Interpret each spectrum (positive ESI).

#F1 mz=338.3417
medium: m/z 321.3158 [C22H41O+ loss of NH3]	303.3051 [C22H39+ loss of H2O + NH3]	135.1169 [C10H15+]	114.0914 [C6H12NO+]	111.1169 [C8H15+]	109.1011 [C8H13+]	95.0857 [C7H11+]	81.0701 [C6H9+]	71.0859 [C5H11+]	57.0704 [C4H9+]
large: m/z 338.3423 [C22H44NO+ (precursor)]	97.1013 [C7H13+]	83.0859 [C6H11+]	69.0703 [C5H9+]
Call: Composition C22H44NO+; not identified further. Likely class: Fatty Acyls. Estimated probability 1.00. Retention time: 729 s.

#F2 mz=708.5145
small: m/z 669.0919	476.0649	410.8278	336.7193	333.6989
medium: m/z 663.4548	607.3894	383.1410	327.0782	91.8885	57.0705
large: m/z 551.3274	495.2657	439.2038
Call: Not annotated. Retention time: 768 s.

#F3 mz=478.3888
small: m/z 293.1751	167.0340 [C8H7O4+]	127.1483	99.1168
large: m/z 149.0235 [C8H5O3+]	85.1014 [C6H13+]	71.0859 [C5H11+]	57.0705 [C4H9+]
Call: C29H52NO4+; most likely C29H48O4 as [M+NH4]+. No structure assigned. Estimated probability 0.92. Retention time: 776 s.
Ranked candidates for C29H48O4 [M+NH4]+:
  1-O-decyl 2-O-undecyl benzene-1,2-dicarboxylate, CCCCCCCCCCCOC(=O)c1ccccc1C(=O)OCCCCCCCCCC 0.16
  CC(C)CCCCCCCCOC(=O)c1ccccc1C(=O)OCCCCCCCC(C)C 0.04
  none of these 0.80

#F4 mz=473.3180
small: m/z 361.1474	125.8822	91.8871	57.0704 [C4H9+]
medium: m/z 473.3148 [C29H46O3P+ (precursor)]	417.2555 [C25H38O3P+ loss of C4H8]	249.0678 [C13H14O3P+]
large: m/z 361.1931 [C21H30O3P+]	305.1301 [C17H22O3P+]
Call: C29H46O3P+; most likely C29H45O3P as [M+H]+. No structure assigned. Estimated probability 0.91. Retention time: 750 s.
Ranked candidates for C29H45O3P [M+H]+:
  CC(C)(C)c1ccc(OP(C)(=O)Oc2ccc(C(C)(C)C)cc2C(C)(C)C)c(C(C)(C)C)c1 0.25
  bis(2,4-ditert-butylphenyl) methyl phosphite, COP(Oc1ccc(C(C)(C)C)cc1C(C)(C)C)Oc1ccc(C(C)(C)C)cc1C(C)(C)C 0.14
  Cc1cc(C(C)(C)C)c(OP(O)Oc2ccc(C(C)(C)C)cc2C(C)(C)C)c(C(C)(C)C)c1 0.11
  none of these 0.50

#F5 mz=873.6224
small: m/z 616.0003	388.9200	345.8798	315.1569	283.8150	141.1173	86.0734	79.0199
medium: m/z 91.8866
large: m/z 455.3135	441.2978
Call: Unknown. Retention time: 763 s.

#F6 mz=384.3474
medium: m/z 321.3151 [C22H41O+ loss of CH5NO2]	303.3058 [C22H39+ loss of CH7NO3]	135.1168 [C10H15+]	114.0915 [C6H12NO+]	111.1171 [C8H15+]	109.1011 [C8H13+]	97.1014 [C7H13+]	95.0856 [C7H11+]	83.0857 [C6H11+]	81.0702 [C6H9+]	71.0860 [C5H11+]	69.0702 [C5H9+]	57.0705 [C4H9+]
large: m/z 338.3420 [C22H44NO+ loss of CH2O2]
Call: C23H46NO3+; most likely C23H45NO3 as [M+H]+. No structure assigned. Estimated probability 0.96. Retention time: 729 s.
Ranked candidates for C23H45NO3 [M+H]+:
  23-amino-23-oxotricosanoic acid, NC(=O)CCCCCCCCCCCCCCCCCCCCCC(=O)O 0.14
  none of these 0.86

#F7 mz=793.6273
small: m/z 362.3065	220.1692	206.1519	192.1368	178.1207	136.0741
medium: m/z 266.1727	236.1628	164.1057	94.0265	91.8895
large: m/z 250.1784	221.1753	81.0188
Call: No annotation. Retention time: 726 s.

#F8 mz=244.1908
medium: m/z 181.1590 [C12H21O+ loss of CH5NO2]	163.1483 [C12H19+ loss of CH7NO3]	121.1014	91.0542 [C7H7+]	83.0857 [C6H11+]	69.0703 [C5H9+]	55.0548 [C4H7+]
large: m/z 131.0856 [C10H11+]	107.0856 [C8H11+]	95.0856 [C7H11+]	93.0700 [C7H9+]	81.0702 [C6H9+]	79.0545 [C6H7+]	67.0547 [C5H7+]
Call: Level 3: related to the [M+H]+ ion of Brassylic acid, O=C(O)CCCCCCCCCCCC(=O)O, with +HN -O (-0.9840 Da). Ion C13H26NO3+, neutral C13H25NO3. Most simply O replaced by NH (such as acid to amide), position undetermined. The scaffold is a hypothesis. Retention time: 723 s.

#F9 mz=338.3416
medium: m/z 321.3156 [C22H41O+ loss of NH3]	303.3051 [C22H39+ loss of H2O + NH3]	135.1169 [C10H15+]	121.1012	111.1169 [C8H15+]	109.1013 [C8H13+]	95.0856 [C7H11+]	81.0701 [C6H9+]	71.0859 [C5H11+]
large: m/z 338.3419 [C22H44NO+ (precursor)]	97.1013 [C7H13+]	83.0857 [C6H11+]	69.0703 [C5H9+]	57.0704 [C4H9+]
Call: Composition C22H44NO+; not identified further. May be an in-source fragment. Estimated probability 1.00. Retention time: 767 s.

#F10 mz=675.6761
medium: m/z 321.3153 [C22H41O+]	303.3050 [C22H39+]	135.1168 [C10H15+]	121.1012	111.1169 [C8H15+]	109.1013 [C8H13+]	97.1013 [C7H13+]	95.0856 [C7H11+]	83.0857 [C6H11+]	81.0701 [C6H9+]	71.0859 [C5H11+]	69.0703 [C5H9+]	57.0704 [C4H9+]
large: m/z 338.3419 [C22H44NO+]
Call: Composition C44H87N2O2+; not identified further. Estimated probability 0.99. Retention time: 767 s.

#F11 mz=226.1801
medium: m/z 209.1538 [C13H21O2+ loss of NH3]	191.1431 [C13H19O+ loss of H2O + NH3]	180.1747 [C12H22N+ loss of CH2O2]	163.1483 [C12H19+ loss of CH5NO2]	121.1013	93.0700 [C7H9+]	79.0546 [C6H7+]	67.0547 [C5H7+]
large: m/z 226.1805 [C13H24NO2+ (precursor)]	173.1327 [C13H17+ loss of 2 H2O + NH3]	131.0857 [C10H11+ loss of C3H13NO2]	107.0857 [C8H11+]	95.0857 [C7H11+]	81.0701 [C6H9+]
Call: Composition C13H24NO2+; not identified further. Estimated probability 1.00. Retention time: 722 s.

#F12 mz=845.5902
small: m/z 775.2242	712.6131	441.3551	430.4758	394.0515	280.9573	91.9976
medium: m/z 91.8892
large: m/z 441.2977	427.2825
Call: No confident match or formula. Retention time: 760 s.

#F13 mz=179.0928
small: m/z 138.0663	120.0557 [C6H6N3+ loss of C2H5NO]	110.0713	97.0397	96.0558 [C4H6N3+ loss of C4H5NO]	69.0452 [C3H5N2+]	68.0498
medium: m/z 179.0929 [C8H11N4O+ (precursor)]	95.0605 [C5H7N2+ loss of C3H4N2O]
large: m/z 137.0823 [C6H9N4+ loss of C2H2O]
Call: Composition C8H11N4O+; not identified further. Estimated probability 1.00. Retention time: 903 s.

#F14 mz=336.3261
medium: m/z 135.1170 [C10H15+]	123.1169 [C9H15+]	121.1014	67.0547 [C5H7+]	55.0548 [C4H7+]
large: m/z 336.3262 [C22H42NO+ (precursor)]	319.3001 [C22H39O+ loss of NH3]	301.2897 [C22H37+ loss of H2O + NH3]	109.1014 [C8H13+]	97.1013 [C7H13+]	95.0857 [C7H11+]	83.0858 [C6H11+]	81.0702 [C6H9+]	69.0703 [C5H9+]
Call: C22H42NO+; most likely C22H41NO as [M+H]+. No structure assigned. Estimated probability 0.93. Retention time: 741 s.

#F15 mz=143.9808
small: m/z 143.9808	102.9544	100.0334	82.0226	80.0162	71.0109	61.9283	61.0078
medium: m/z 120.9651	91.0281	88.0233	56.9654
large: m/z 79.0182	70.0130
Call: Unassigned. Retention time: 848 s.

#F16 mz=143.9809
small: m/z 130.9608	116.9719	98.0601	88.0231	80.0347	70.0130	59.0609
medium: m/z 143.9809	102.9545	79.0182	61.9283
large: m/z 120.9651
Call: No confident match or formula. Retention time: 842 s.

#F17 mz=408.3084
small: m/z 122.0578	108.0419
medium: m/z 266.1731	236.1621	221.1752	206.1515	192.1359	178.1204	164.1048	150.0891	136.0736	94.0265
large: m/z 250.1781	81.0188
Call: Unknown. Retention time: 722 s.

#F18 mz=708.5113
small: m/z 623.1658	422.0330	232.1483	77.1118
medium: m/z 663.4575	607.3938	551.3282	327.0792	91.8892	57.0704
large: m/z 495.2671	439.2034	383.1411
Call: Unassigned. Retention time: 780 s.

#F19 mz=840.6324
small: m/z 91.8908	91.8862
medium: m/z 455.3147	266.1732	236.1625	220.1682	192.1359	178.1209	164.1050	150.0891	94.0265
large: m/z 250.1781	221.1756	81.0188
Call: Unassigned. Retention time: 725 s.

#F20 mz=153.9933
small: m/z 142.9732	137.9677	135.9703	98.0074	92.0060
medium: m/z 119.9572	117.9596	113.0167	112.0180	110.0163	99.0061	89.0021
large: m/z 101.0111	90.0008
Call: Unassigned. Retention time: 841 s.

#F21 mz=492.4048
small: m/z 302.0934	285.9774	142.9677	128.1276	122.8389	88.0755	85.1014 [C6H13+]	69.0023	61.0436	59.0610	57.0704 [C4H9+]
medium: m/z 149.0233 [C8H5O3+]	71.0860 [C5H11+]
large: m/z 74.0968
Call: Composition C30H54NO4+; not identified further. Estimated probability 0.99. Retention time: 758 s.

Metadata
Acquired on: Q Exactive
Method: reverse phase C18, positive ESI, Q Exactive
Material: Lettuce
Extract: methanol-water 1:1
Title: Burger ingredients common human diet
